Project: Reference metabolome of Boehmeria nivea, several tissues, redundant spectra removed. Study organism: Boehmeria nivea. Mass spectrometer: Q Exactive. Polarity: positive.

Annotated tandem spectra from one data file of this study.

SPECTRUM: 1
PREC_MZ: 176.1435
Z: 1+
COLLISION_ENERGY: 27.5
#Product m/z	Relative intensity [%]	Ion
56.9657	3
70.8915	1
79.0548	1
81.0705	1
91.0548	1
107.0862	1
118.0655	21	C8H8N+ (C4H10 lost)
119.0733	1
120.0817	1
120.0890	1
132.0809	7	C9H10N+ (C3H8 lost)
133.0890	3	C9H11N+•
134.0962	1	C9H12N+ (C3H6 lost)
146.0965	6	C10H12N+ (C2H6 lost)
147.1043	1
160.1121	1
176.1435	100	precursor
ID: Composition C12H18N+; not identified further.

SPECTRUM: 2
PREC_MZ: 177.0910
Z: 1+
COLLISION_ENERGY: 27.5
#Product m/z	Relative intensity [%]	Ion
55.0551	10	C4H7+
79.0549	7	C6H7+ (C5H6O2 lost)
91.0548	19	C7H7+ (C4H6O2 lost)
92.0627	7
93.0704	7	C7H9+ (C4H4O2 lost)
95.0497	6	C6H7O+ (C5H6O lost)
107.0496	22	C7H7O+ (C4H6O lost)
107.0861	6	C8H11+ (C3H2O2 lost)
117.0338	6	C8H5O+ (C3H8O lost)
120.0574	10	C8H8O+•
121.0651	19	C8H9O+ (C3H4O lost)
121.1012	4	C9H13+ (C2O2 lost)
123.0444	36	C7H7O2+ (C4H6 lost)
131.0857	11	C10H11+ (CH2O2 lost)
135.0442	75	C8H7O2+ (C3H6 lost)
145.0284	9
147.0441	14	C9H7O2+ (C2H6 lost)
148.0519	100	C9H8O2+•
149.0601	12	C9H9O2+ (C2H4 lost)
149.0962	7	C10H13O+ (CO lost)
159.0805	5	C11H11O+ (H2O lost)
177.0911	62	precursor
ID: Composition C11H13O2+; not identified further.

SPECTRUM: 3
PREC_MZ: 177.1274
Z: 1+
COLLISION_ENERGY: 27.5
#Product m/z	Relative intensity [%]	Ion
67.0551	20	C5H7+
79.0550	24	C6H7+ (C6H10O lost)
81.0706	30	C6H9+ (C6H8O lost)
91.0548	29	C7H7+ (C5H10O lost)
93.0705	41	C7H9+ (C5H8O lost)
95.0499	7	C6H7O+ (C6H10 lost)
95.0861	9	C7H11+ (C5H6O lost)
97.0655	7	C6H9O+ (C6H8 lost)
105.0703	16	C8H9+ (C4H8O lost)
107.0496	5	C7H7O+ (C5H10 lost)
107.0860	17	C8H11+ (C4H6O lost)
117.0702	19	C9H9+ (C3H8O lost)
119.0857	6	C9H11+ (C3H6O lost)
121.1013	9	C9H13+ (C3H4O lost)
131.0857	24	C10H11+ (C2H6O lost)
133.1014	29	C10H13+ (C2H4O lost)
135.0806	6	C9H11O+ (C3H6 lost)
135.1169	10	C10H15+ (C2H2O lost)
145.0287	7
149.1328	18	C11H17+ (CO lost)
159.1170	41	C12H15+ (H2O lost)
177.1276	100	precursor
ID: Composition C12H17O+; not identified further.

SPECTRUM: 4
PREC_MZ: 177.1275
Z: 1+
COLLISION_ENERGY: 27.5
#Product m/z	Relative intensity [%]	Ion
67.0550	21	C5H7+
69.0707	9	C5H9+
79.0549	34	C6H7+ (C6H10O lost)
81.0706	47	C6H9+ (C6H8O lost)
91.0548	33	C7H7+ (C5H10O lost)
93.0704	83	C7H9+ (C5H8O lost)
95.0497	10	C6H7O+ (C6H10 lost)
95.0861	14	C7H11+ (C5H6O lost)
97.0654	7	C6H9O+ (C6H8 lost)
98.9848	8
105.0703	26	C8H9+ (C4H8O lost)
107.0859	28	C8H11+ (C4H6O lost)
117.0701	16	C9H9+ (C3H8O lost)
121.1015	18	C9H13+ (C3H4O lost)
131.0857	23	C10H11+ (C2H6O lost)
133.1013	35	C10H13+ (C2H4O lost)
135.0806	7	C9H11O+ (C3H6 lost)
135.1171	10	C10H15+ (C2H2O lost)
145.0284	14
149.1326	30	C11H17+ (CO lost)
159.1169	35	C12H15+ (H2O lost)
177.1275	100	precursor
ID: Composition C12H17O+; not identified further.

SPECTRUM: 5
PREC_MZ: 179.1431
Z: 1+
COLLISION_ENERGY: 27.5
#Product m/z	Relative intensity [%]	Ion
55.0551	26	C4H7+
67.0551	100	C5H7+
69.0707	16	C5H9+
79.0550	65	C6H7+
81.0342	20	C5H5O+ (C7H14 lost)
81.0706	91	C6H9+ (C6H10O lost)
83.0498	33	C5H7O+ (C7H12 lost)
83.0862	17	C6H11+ (C6H8O lost)
91.0548	48	C7H7+ (C5H12O lost)
93.0704	42	C7H9+ (C5H10O lost)
95.0497	11	C6H7O+ (C6H12 lost)
95.0861	77	C7H11+ (C5H8O lost)
97.0654	37	C6H9O+ (C6H10 lost)
105.0704	28	C8H9+ (C4H10O lost)
107.0860	11	C8H11+ (C4H8O lost)
109.1016	11	C8H13+ (C4H6O lost)
111.0809	10	C7H11O+ (C5H8 lost)
113.0965	10	C7H13O+ (C5H6 lost)
119.0858	31	C9H11+ (C3H8O lost)
133.1013	22	C10H13+ (C2H6O lost)
161.1326	22	C12H17+ (H2O lost)
179.1431	83	precursor
ID: Composition C12H19O+; not identified further.

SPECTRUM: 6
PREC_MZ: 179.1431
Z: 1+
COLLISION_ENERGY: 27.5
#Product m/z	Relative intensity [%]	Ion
55.0551	26	C4H7+
67.0551	99	C5H7+
69.0707	18	C5H9+
79.0550	68	C6H7+
81.0342	20	C5H5O+ (C7H14 lost)
81.0706	100	C6H9+ (C6H10O lost)
83.0498	35	C5H7O+ (C7H12 lost)
83.0863	16	C6H11+ (C6H8O lost)
91.0549	51	C7H7+ (C5H12O lost)
93.0705	44	C7H9+ (C5H10O lost)
95.0498	9	C6H7O+ (C6H12 lost)
95.0861	76	C7H11+ (C5H8O lost)
97.0654	37	C6H9O+ (C6H10 lost)
105.0703	28	C8H9+ (C4H10O lost)
107.0859	12	C8H11+ (C4H8O lost)
109.1016	13	C8H13+ (C4H6O lost)
111.0808	10	C7H11O+ (C5H8 lost)
113.0965	10	C7H13O+ (C5H6 lost)
119.0859	36	C9H11+ (C3H8O lost)
133.1013	24	C10H13+ (C2H6O lost)
161.1326	21	C12H17+ (H2O lost)
179.1431	71	precursor
ID: Composition C12H19O+; not identified further.

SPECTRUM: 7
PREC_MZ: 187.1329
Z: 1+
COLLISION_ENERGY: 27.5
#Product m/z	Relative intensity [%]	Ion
55.0551	11	C4H7+
56.9657	6
59.0500	7	C3H7O+
67.0551	100	C5H7+
71.0500	4
81.0706	14	C6H9+
83.0862	11	C6H11+
85.0653	4
88.0222	5
91.0548	8	C7H7+ (C3H12O3 lost)
93.0705	5	C7H9+ (C3H10O3 lost)
95.0862	9	C7H11+ (C3H8O3 lost)
109.1016	97	C8H13+ (C2H6O3 lost)
117.0702	4
119.0859	9	C9H11+ (CH8O3 lost)
119.9731	5
128.9786	7
131.0855	6
145.1013	26
155.1068	8	C9H15O2+ (CH4O lost)
159.1169	5
173.1175	24	C9H17O3+ (CH2 lost)
ID: C10H19O3+; most likely C10H18O3 as [M+H]+. No structure assigned.
Structure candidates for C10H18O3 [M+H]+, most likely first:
- Methyl 9-oxononanoate, COC(=O)CCCCCCCC=O 0.33
- other 0.67

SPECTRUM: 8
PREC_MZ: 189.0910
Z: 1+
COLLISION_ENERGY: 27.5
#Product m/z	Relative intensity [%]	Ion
57.0344	9	C3H5O+
69.0343	5	C4H5O+
79.0550	5	C6H7+
91.0548	11	C7H7+ (C5H6O2 lost)
105.0703	21	C8H9+ (C4H4O2 lost)
107.0496	10	C7H7O+ (C5H6O lost)
115.0546	4	C9H7+ (C3H6O2 lost)
119.0858	4	C9H11+ (C3H2O2 lost)
128.0623	12	C10H8+•
129.0337	25	C9H5O+ (C3H8O lost)
131.0494	5	C9H7O+ (C3H6O lost)
133.0649	47	C9H9O+ (C3H4O lost)
133.1012	6	C10H13+ (C2O2 lost)
143.0857	9	C11H11+ (CH2O2 lost)
146.0725	4
147.0441	11	C9H7O2+ (C3H6 lost)
156.0936	4
161.0599	9	C10H9O2+ (C2H4 lost)
161.0963	16	C11H13O+ (CO lost)
171.0804	5	C12H11O+ (H2O lost)
174.0677	3
189.0910	100	precursor
ID: Composition C12H13O2+; not identified further.

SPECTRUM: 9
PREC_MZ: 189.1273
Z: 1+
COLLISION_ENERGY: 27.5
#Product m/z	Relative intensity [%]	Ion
55.0187	6	C3H3O+
67.0550	14	C5H7+
69.0707	5	C5H9+
79.0549	14	C6H7+
81.0706	8	C6H9+
91.0548	65	C7H7+ (C6H10O lost)
93.0704	9	C7H9+ (C6H8O lost)
95.0863	5	C7H11+ (C6H6O lost)
105.0703	32	C8H9+ (C5H8O lost)
117.0701	10	C9H9+ (C4H8O lost)
119.0858	11	C9H11+ (C4H6O lost)
128.0625	4
129.0337	20
129.0700	31	C10H9+ (C3H8O lost)
133.1014	13	C10H13+ (C3H4O lost)
143.0855	17	C11H11+ (C2H6O lost)
145.1012	23	C11H13+ (C2H4O lost)
147.0805	6	C10H11O+ (C3H6 lost)
147.1169	10	C11H15+ (C2H2O lost)
161.1324	14	C12H17+ (CO lost)
171.1169	53	C13H15+ (H2O lost)
189.1274	100	precursor
ID: Composition C13H17O+; not identified further.

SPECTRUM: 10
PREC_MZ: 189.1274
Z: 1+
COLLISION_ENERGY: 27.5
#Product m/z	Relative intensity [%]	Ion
55.0188	5	C3H3O+
67.0551	12	C5H7+
69.0343	5	C4H5O+
79.0549	14	C6H7+
81.0706	7	C6H9+
91.0548	71	C7H7+ (C6H10O lost)
93.0704	9	C7H9+ (C6H8O lost)
95.0862	5	C7H11+ (C6H6O lost)
105.0704	27	C8H9+ (C5H8O lost)
107.0860	5	C8H11+ (C5H6O lost)
117.0702	11	C9H9+ (C4H8O lost)
119.0857	13	C9H11+ (C4H6O lost)
129.0336	17
129.0701	32	C10H9+ (C3H8O lost)
133.1014	11	C10H13+ (C3H4O lost)
143.0856	16	C11H11+ (C2H6O lost)
145.1013	20	C11H13+ (C2H4O lost)
147.0808	8	C10H11O+ (C3H6 lost)
147.1171	11	C11H15+ (C2H2O lost)
161.1326	10	C12H17+ (CO lost)
171.1170	47	C13H15+ (H2O lost)
189.1275	100	precursor
ID: Level 3: related to the [M+H-2H2O]+ ion of Dihydrojasmonic Acid, CCCCCC1C(=O)CCC1CC(=O)O, with +C (+12.0000 Da). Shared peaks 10, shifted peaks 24. Ion formula C13H17O+. The scaffold is a hypothesis.

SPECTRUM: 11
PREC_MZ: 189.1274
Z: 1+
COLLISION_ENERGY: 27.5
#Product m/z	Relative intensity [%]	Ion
69.0343	4	C4H5O+
91.0548	5	C7H7+ (C6H10O lost)
105.0704	9	C8H9+ (C5H8O lost)
117.0701	4	C9H9+ (C4H8O lost)
119.0859	15	C9H11+ (C4H6O lost)
130.0781	3
131.0857	5	C10H11+ (C3H6O lost)
133.0648	3	C9H9O+ (C4H8 lost)
133.1015	4	C10H13+ (C3H4O lost)
141.0698	5	C11H9+ (C2H8O lost)
143.0854	5	C11H11+ (C2H6O lost)
145.1014	18	C11H13+ (C2H4O lost)
147.0439	3
147.0806	5	C10H11O+ (C3H6 lost)
147.1170	17	C11H15+ (C2H2O lost)
156.0936	43	C12H12+•
159.0805	3	C11H11O+ (C2H6 lost)
159.1169	12	C12H15+ (CH2O lost)
161.1324	3	C12H17+ (CO lost)
171.1170	56	C13H15+ (H2O lost)
174.1040	7	C12H14O+•
189.1275	100	precursor
ID: Composition C13H17O+; not identified further.

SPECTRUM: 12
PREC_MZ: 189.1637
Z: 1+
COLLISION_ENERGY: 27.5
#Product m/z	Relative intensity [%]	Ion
55.0551	13	C4H7+
67.0551	20	C5H7+
69.0343	8
69.0707	17	C5H9+
79.0549	19	C6H7+
81.0705	16	C6H9+
91.0548	99	C7H7+ (C7H14 lost)
93.0704	14	C7H9+ (C7H12 lost)
95.0861	37	C7H11+ (C7H10 lost)
105.0703	64	C8H9+ (C6H12 lost)
107.0859	19	C8H11+ (C6H10 lost)
117.0703	10	C9H9+ (C5H12 lost)
119.0858	77	C9H11+ (C5H10 lost)
129.0336	37
129.0700	12
133.1013	55	C10H13+ (C4H8 lost)
145.1014	11	C11H13+ (C3H8 lost)
147.1168	43	C11H15+ (C3H6 lost)
161.0596	8
161.1326	12	C12H17+ (C2H4 lost)
171.1170	15
189.1638	100	precursor
ID: Composition C14H21+; not identified further.
Structure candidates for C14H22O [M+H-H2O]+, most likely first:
- C=CC=CC=CC=CC(O)CCCCC (in silico) 0.05
- other 0.95

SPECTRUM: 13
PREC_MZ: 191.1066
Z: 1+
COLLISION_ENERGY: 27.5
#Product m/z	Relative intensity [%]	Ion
56.9657	22
67.0551	25	C5H7+
79.0549	38	C6H7+
81.0341	19	C5H5O+
81.0705	22	C6H9+
91.0548	43	C7H7+
93.0705	40	C7H9+ (C5H6O2 lost)
105.0703	21	C8H9+ (C4H6O2 lost)
107.0496	27	C7H7O+ (C5H8O lost)
107.0860	34	C8H11+ (C4H4O2 lost)
117.0702	24	C9H9+ (C3H6O2 lost)
119.0858	22	C9H11+ (C3H4O2 lost)
121.1014	29	C9H13+ (C3H2O2 lost)
129.0700	15	C10H9+ (C2H6O2 lost)
131.0856	46	C10H11+ (C2H4O2 lost)
135.0808	14	C9H11O+ (C3H4O lost)
135.1167	22	C10H15+ (C2O2 lost)
145.1012	52	C11H13+ (CH2O2 lost)
147.0805	40	C10H11O+ (C2H4O lost)
163.1118	73	C11H15O+ (CO lost)
173.0962	59	C12H13O+ (H2O lost)
191.1067	100	precursor
ID: Composition C12H15O2+; not identified further.
Structure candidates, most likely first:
- CCC=Cc1oc(O)c2c1CCC=C2 as [M+H]+ 0.09
- O=C1CC2CCC(=O)C2CC=CCCO1 as [M+H-H2O]+ 0.05
- O=C(O)CCCCCCC1=CC=CC1=O as [M+H-H2O]+ (in silico) 0.04
- other 0.82

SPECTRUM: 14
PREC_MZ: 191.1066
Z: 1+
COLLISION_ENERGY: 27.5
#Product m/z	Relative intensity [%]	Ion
67.0550	7	C5H7+
79.0549	14	C6H7+
91.0548	23	C7H7+
93.0704	8	C7H9+ (C5H6O2 lost)
105.0703	16	C8H9+ (C4H6O2 lost)
107.0496	8	C7H7O+ (C5H8O lost)
107.0860	10	C8H11+ (C4H4O2 lost)
117.0702	12	C9H9+ (C3H6O2 lost)
119.0858	15	C9H11+ (C3H4O2 lost)
121.0651	6	C8H9O+ (C4H6O lost)
121.1013	6	C9H13+ (C3H2O2 lost)
129.0701	9	C10H9+ (C2H6O2 lost)
131.0857	100	C10H11+ (C2H4O2 lost)
145.0649	6	C10H9O+ (C2H6O lost)
145.1012	44	C11H13+ (CH2O2 lost)
147.0805	11	C10H11O+ (C2H4O lost)
149.0963	15	C10H13O+ (C2H2O lost)
163.0755	14	C10H11O2+ (C2H4 lost)
163.1119	6	C11H15O+ (CO lost)
173.0963	21	C12H13O+ (H2O lost)
173.1325	8
191.1067	68	precursor
ID: Composition C12H15O2+; not identified further.
Structure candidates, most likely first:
- CCC=Cc1oc(O)c2c1CCC=C2 as [M+H]+ 0.09
- O=C1CC2CCC(=O)C2CC=CCCO1 as [M+H-H2O]+ 0.05
- O=C(O)CCCCCCC1=CC=CC1=O as [M+H-H2O]+ (in silico) 0.04
- other 0.82

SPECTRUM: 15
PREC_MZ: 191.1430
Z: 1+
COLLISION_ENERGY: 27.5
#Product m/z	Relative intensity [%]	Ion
69.0343	9	C4H5O+
79.0549	7	C6H7+
83.0498	8	C5H7O+
91.0548	12	C7H7+
93.0704	12	C7H9+ (C6H10O lost)
97.0653	7	C6H9O+ (C7H10 lost)
105.0703	22	C8H9+ (C5H10O lost)
107.0859	32	C8H11+ (C5H8O lost)
119.0858	9	C9H11+ (C4H8O lost)
121.0651	15	C8H9O+ (C5H10 lost)
121.1013	14	C9H13+ (C4H6O lost)
131.0857	22	C10H11+ (C3H8O lost)
133.1012	61	C10H13+ (C3H6O lost)
135.0805	12	C9H11O+ (C4H8 lost)
145.1012	16	C11H13+ (C2H6O lost)
147.1168	9	C11H15+ (C2H4O lost)
149.1326	9	C11H17+ (C2H2O lost)
158.1093	7	C12H14+•
163.1118	8	C11H15O+ (C2H4 lost)
173.0968	6
173.1326	32	C13H17+ (H2O lost)
191.1430	100	precursor
ID: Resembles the [M+H-2H2O]+ spectrum of Dihydrojasmonic Acid (CCCCCC1C(=O)CCC1CC(=O)O, m/z 177.1274); the precursor differs by +CH2. (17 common, 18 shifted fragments) Ion formula C13H19O+. Suggests one more CH2 (methylated form or homolog). The formula is firmer than the structure.

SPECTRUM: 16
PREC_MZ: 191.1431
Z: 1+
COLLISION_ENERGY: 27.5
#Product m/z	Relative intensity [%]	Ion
69.0343	9	C4H5O+
69.0707	12	C5H9+
79.0549	9	C6H7+
83.0498	8	C5H7O+
91.0549	16	C7H7+
93.0705	14	C7H9+ (C6H10O lost)
95.0861	8	C7H11+ (C6H8O lost)
97.0652	8	C6H9O+ (C7H10 lost)
105.0704	32	C8H9+ (C5H10O lost)
107.0860	44	C8H11+ (C5H8O lost)
119.0859	19	C9H11+ (C4H8O lost)
121.1015	23	C9H13+ (C4H6O lost)
123.0809	8	C8H11O+ (C5H8 lost)
131.0857	36	C10H11+ (C3H8O lost)
133.1014	82	C10H13+ (C3H6O lost)
135.0807	16	C9H11O+ (C4H8 lost)
145.1013	17	C11H13+ (C2H6O lost)
147.1169	20	C11H15+ (C2H4O lost)
149.1328	30	C11H17+ (C2H2O lost)
158.1093	10	C12H14+•
173.1328	51	C13H17+ (H2O lost)
191.1432	100	precursor
ID: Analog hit: Dihydrojasmonic Acid | CCCCCC1C(=O)CCC1CC(=O)O | [M+H-2H2O]+ | delta +14.0157 | +CH2. (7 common, 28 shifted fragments) That gives C13H19O+. Likely change: one more CH2 (methylated form or homolog). The link is tentative.

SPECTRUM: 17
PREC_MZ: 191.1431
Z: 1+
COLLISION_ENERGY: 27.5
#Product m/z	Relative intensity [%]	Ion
67.0551	19	C5H7+
71.0500	34	C4H7O+
85.0655	14	C5H9O+
91.0548	16	C7H7+
93.0704	15	C7H9+ (C6H10O lost)
95.0861	14	C7H11+ (C6H8O lost)
97.0654	12	C6H9O+ (C7H10 lost)
105.0704	28	C8H9+ (C5H10O lost)
107.0859	48	C8H11+ (C5H8O lost)
109.0652	38	C7H9O+ (C6H10 lost)
109.1016	58	C8H13+ (C5H6O lost)
119.0860	12	C9H11+ (C4H8O lost)
121.1015	54	C9H13+ (C4H6O lost)
123.0807	27	C8H11O+ (C5H8 lost)
131.0857	34	C10H11+ (C3H8O lost)
133.1013	32	C10H13+ (C3H6O lost)
135.0806	46	C9H11O+ (C4H8 lost)
145.1013	11	C11H13+ (C2H6O lost)
147.1169	20	C11H15+ (C2H4O lost)
149.1327	14	C11H17+ (C2H2O lost)
173.1327	48	C13H17+ (H2O lost)
191.1431	100	precursor
ID: Composition C13H19O+; not identified further.
Structure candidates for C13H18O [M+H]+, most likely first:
- 4-(2,6,6-trimethylcyclohex-2-en-1-ylidene)but-3-en-2-one, CC(=O)C=C=C1C(C)=CCCC1(C)C 0.25
- 4-(6,6-dimethyl-2-bicyclo[3.1.1]hept-2-enyl)but-3-en-2-one, CC(=O)C=CC1=CCC2CC1C2(C)C 0.07
- 6,10-dimethylundeca-3,5,7,9-tetraen-2-one, CC(=O)C=CC=C(C)C=CC=C(C)C 0.04
- CC(=O)C=CC1=C(C)CC2C1C2(C)C 0.04
- other 0.60

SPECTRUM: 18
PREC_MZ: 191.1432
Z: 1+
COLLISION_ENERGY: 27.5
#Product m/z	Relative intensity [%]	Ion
67.0550	8	C5H7+
71.0500	15	C4H7O+
81.0706	10	C6H9+
85.0654	9	C5H9O+
91.0548	13	C7H7+
93.0704	14	C7H9+ (C6H10O lost)
95.0861	14	C7H11+ (C6H8O lost)
97.0654	17	C6H9O+ (C7H10 lost)
105.0704	20	C8H9+ (C5H10O lost)
107.0860	34	C8H11+ (C5H8O lost)
109.0652	9	C7H9O+ (C6H10 lost)
119.0858	10	C9H11+ (C4H8O lost)
121.1015	36	C9H13+ (C4H6O lost)
131.0858	15	C10H11+ (C3H8O lost)
133.1014	27	C10H13+ (C3H6O lost)
135.0806	20	C9H11O+ (C4H8 lost)
143.0544	8
145.1012	8	C11H13+ (C2H6O lost)
147.1169	17	C11H15+ (C2H4O lost)
149.1326	18	C11H17+ (C2H2O lost)
173.1326	29	C13H17+ (H2O lost)
191.1432	100	precursor
ID: Composition C13H19O+; not identified further.

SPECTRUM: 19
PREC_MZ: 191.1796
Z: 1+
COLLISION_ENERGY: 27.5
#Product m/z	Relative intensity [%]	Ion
55.0551	8	C4H7+
67.0551	8	C5H7+
69.0707	24	C5H9+
79.0550	8	C6H7+
81.0706	11	C6H9+
83.0862	9	C6H11+
91.0548	7	C7H7+
93.0705	30	C7H9+ (C7H14 lost)
95.0861	51	C7H11+ (C7H12 lost)
97.1017	6	C7H13+ (C7H10 lost)
105.0702	5	C8H9+ (C6H14 lost)
107.0860	36	C8H11+ (C6H12 lost)
109.1016	23	C8H13+ (C6H10 lost)
119.0859	3	C9H11+ (C5H12 lost)
121.1015	54	C9H13+ (C5H10 lost)
123.1174	5	C9H15+ (C5H8 lost)
131.0858	4
133.1013	3	C10H13+ (C4H10 lost)
135.1170	41	C10H15+ (C4H8 lost)
149.1325	10	C11H17+ (C3H6 lost)
173.1327	5
191.1796	100	precursor
ID: Composition C14H23+; not identified further.

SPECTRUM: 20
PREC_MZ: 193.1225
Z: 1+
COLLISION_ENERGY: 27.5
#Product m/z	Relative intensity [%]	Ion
67.0551	70	C5H7+
69.0707	19	C5H9+
79.0549	62	C6H7+
81.0342	30	C5H5O+
81.0705	63	C6H9+
91.0548	100	C7H7+
93.0705	58	C7H9+
95.0497	28	C6H7O+ (C6H10O lost)
95.0862	30	C7H11+ (C5H6O2 lost)
97.0654	18	C6H9O+ (C6H8O lost)
105.0703	66	C8H9+ (C4H8O2 lost)
107.0860	16	C8H11+ (C4H6O2 lost)
109.0654	19	C7H9O+ (C5H8O lost)
119.0859	52	C9H11+ (C3H6O2 lost)
129.0701	23	C10H9+ (C2H8O2 lost)
131.0857	24	C10H11+ (C2H6O2 lost)
133.1013	75	C10H13+ (C2H4O2 lost)
147.1169	75	C11H15+ (CH2O2 lost)
150.0621	18
157.1014	40	C12H13+ (2 H2O lost)
175.1118	44	C12H15O+ (H2O lost)
193.1224	57	precursor
ID: Composition C12H17O2+; not identified further.

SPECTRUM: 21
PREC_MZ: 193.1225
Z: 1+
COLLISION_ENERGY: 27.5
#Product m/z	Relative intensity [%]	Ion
53.0395	9	C4H5+
55.0551	8	C4H7+
67.0551	26	C5H7+
69.0707	8	C5H9+
71.0500	9	C4H7O+
79.0550	58	C6H7+
81.0342	31	C5H5O+
81.0706	23	C6H9+
83.0498	7	C5H7O+
91.0548	80	C7H7+
93.0705	100	C7H9+
95.0497	25	C6H7O+ (C6H10O lost)
105.0704	34	C8H9+ (C4H8O2 lost)
119.0858	18	C9H11+ (C3H6O2 lost)
129.0701	18	C10H9+ (C2H8O2 lost)
131.0858	20	C10H11+ (C2H6O2 lost)
133.1013	75	C10H13+ (C2H4O2 lost)
147.0807	6
147.1169	19	C11H15+ (CH2O2 lost)
157.1013	26	C12H13+ (2 H2O lost)
175.1119	16	C12H15O+ (H2O lost)
193.1225	23	precursor
ID: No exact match. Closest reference: Dihydrojasmonic Acid, CCCCCC1C(=O)CCC1CC(=O)O ([M+H-H2O]+ 195.1380), shifted by -2.0157 (-H2). (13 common, 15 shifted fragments) Ion formula C12H17O2+. The link is tentative.

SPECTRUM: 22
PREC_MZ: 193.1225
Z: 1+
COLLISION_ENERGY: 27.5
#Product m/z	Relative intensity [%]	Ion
55.0551	11	C4H7+
67.0551	40	C5H7+
79.0549	44	C6H7+
81.0342	100	C5H5O+
81.0706	28	C6H9+
83.0862	12	C6H11+
91.0548	65	C7H7+
93.0704	40	C7H9+
95.0497	49	C6H7O+ (C6H10O lost)
95.0861	9	C7H11+ (C5H6O2 lost)
105.0703	43	C8H9+ (C4H8O2 lost)
107.0496	12	C7H7O+ (C5H10O lost)
107.0859	10	C8H11+ (C4H6O2 lost)
119.0858	28	C9H11+ (C3H6O2 lost)
129.0701	19	C10H9+ (C2H8O2 lost)
131.0857	20	C10H11+ (C2H6O2 lost)
133.1013	76	C10H13+ (C2H4O2 lost)
147.1169	28	C11H15+ (CH2O2 lost)
149.0963	23	C10H13O+ (C2H4O lost)
157.1012	26	C12H13+ (2 H2O lost)
175.1119	37	C12H15O+ (H2O lost)
193.1225	38	precursor
ID: Composition C12H17O2+; not identified further.

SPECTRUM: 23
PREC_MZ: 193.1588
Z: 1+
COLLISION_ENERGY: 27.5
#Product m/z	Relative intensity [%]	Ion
55.0551	33	C4H7+
67.0550	28	C5H7+
69.0707	19	C5H9+
81.0705	35	C6H9+
83.0499	33	C5H7O+
91.0549	14	C7H7+
93.0706	20	C7H9+
95.0861	47	C7H11+ (C6H10O lost)
105.0704	32	C8H9+ (C5H12O lost)
107.0860	37	C8H11+ (C5H10O lost)
109.0654	15	C7H9O+ (C6H12 lost)
109.1016	87	C8H13+ (C5H8O lost)
119.0858	57	C9H11+ (C4H10O lost)
121.1014	32	C9H13+ (C4H8O lost)
123.0807	66	C8H11O+ (C5H10 lost)
123.1170	13	C9H15+ (C4H6O lost)
133.1013	52	C10H13+ (C3H8O lost)
135.1170	75	C10H15+ (C3H6O lost)
137.0961	51	C9H13O+ (C4H8 lost)
138.1042	16
175.1482	62	C13H19+ (H2O lost)
193.1589	100	precursor
ID: Composition C13H21O+; not identified further.
Structure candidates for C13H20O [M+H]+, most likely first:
- pseudoionone, CC(=O)C=CC=C(C)CCC=C(C)C 0.17
- Ionone, CC(=O)C=CC1C(C)=CCCC1(C)C 0.09
- 8-methyl-5-propan-2-ylnona-3,6,8-trien-2-one, C=C(C)C=CC(C=CC(C)=O)C(C)C 0.03
- other 0.71

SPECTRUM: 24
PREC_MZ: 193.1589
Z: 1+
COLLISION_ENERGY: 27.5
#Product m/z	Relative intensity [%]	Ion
55.0551	6	C4H7+
56.9657	9
67.0551	13	C5H7+
69.0706	7	C5H9+
79.0549	17	C6H7+
81.0342	11	C5H5O+
81.0706	21	C6H9+
91.0548	22	C7H7+
93.0704	39	C7H9+
95.0497	9	C6H7O+ (C7H14 lost)
95.0861	14	C7H11+ (C6H10O lost)
105.0703	21	C8H9+ (C5H12O lost)
107.0859	44	C8H11+ (C5H10O lost)
109.0651	7	C7H9O+ (C6H12 lost)
119.0858	30	C9H11+ (C4H10O lost)
123.0806	6	C8H11O+ (C5H10 lost)
133.1013	47	C10H13+ (C3H8O lost)
135.1169	100	C10H15+ (C3H6O lost)
137.0961	9	C9H13O+ (C4H8 lost)
147.1169	10	C11H15+ (C2H6O lost)
175.1483	39	C13H19+ (H2O lost)
193.1588	24	precursor
ID: C13H21O+; most likely C13H20O as [M+H]+. No structure assigned.
Structure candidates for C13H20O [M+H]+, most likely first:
- Ionone, CC(=O)C=CC1C(C)=CCCC1(C)C 0.09
- 1-(3-methyl-6-prop-1-en-2-ylcyclohex-2-en-1-yl)propan-2-one, C=C(C)C1CCC(C)=CC1CC(C)=O 0.05
- pseudoionone, CC(=O)C=CC=C(C)CCC=C(C)C 0.04
- other 0.82

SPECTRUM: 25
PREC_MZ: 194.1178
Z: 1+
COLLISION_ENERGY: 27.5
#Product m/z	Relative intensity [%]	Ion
56.9657	5
87.0448	2
91.0549	9	C7H7+
98.9759	5
108.0813	3
116.0627	2
123.0444	2	C7H7O2+ (C4H9N lost)
129.0699	3	C10H9+ (CH7NO2 lost)
131.0490	2
131.0858	53	C10H11+ (CH5NO2 lost)
137.0597	4	C8H9O2+ (C3H7N lost)
141.0700	5	C11H9+ (2 H2O + NH3 lost)
144.0572	6
149.0598	4	C9H9O2+ (C2H7N lost)
159.0807	68	C11H11O+ (H2O + NH3 lost)
162.0676	2
169.0763	3
177.0912	100	C11H13O2+ (NH3 lost)
194.1178	58	precursor
ID: Level 3: related to the [M+H]+ ion of Salsolinol, CC1NCCc2cc(O)c(O)cc21, with +CH2 (+14.0157 Da). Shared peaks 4, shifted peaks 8. Formula C11H15NO2, [M+H]+. Most simply one more CH2 (methylated form or homolog), position undetermined. The link is tentative.
